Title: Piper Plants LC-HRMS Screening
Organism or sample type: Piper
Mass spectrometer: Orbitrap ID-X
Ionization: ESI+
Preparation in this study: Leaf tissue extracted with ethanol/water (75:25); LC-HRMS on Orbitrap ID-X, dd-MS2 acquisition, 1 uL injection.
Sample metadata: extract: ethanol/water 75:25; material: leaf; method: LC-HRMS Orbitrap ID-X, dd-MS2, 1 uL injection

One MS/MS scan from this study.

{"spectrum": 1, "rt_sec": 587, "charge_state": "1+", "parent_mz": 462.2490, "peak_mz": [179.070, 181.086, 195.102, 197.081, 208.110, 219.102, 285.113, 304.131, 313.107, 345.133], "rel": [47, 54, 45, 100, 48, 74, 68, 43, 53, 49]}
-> Best ion formula, uncertain: C25H36NO7+.
Assigned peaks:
- m/z 345.133 C19H21O6+
- m/z 304.131 C17H20O5+•
- m/z 285.113 C17H17O4+
- m/z 219.102 C13H15O3+
- m/z 208.110 C12H16O3+•
- m/z 197.081 C10H13O4+
- m/z 195.102 C11H15O3+
- m/z 181.086 C10H13O3+
- m/z 179.070 C10H11O3+
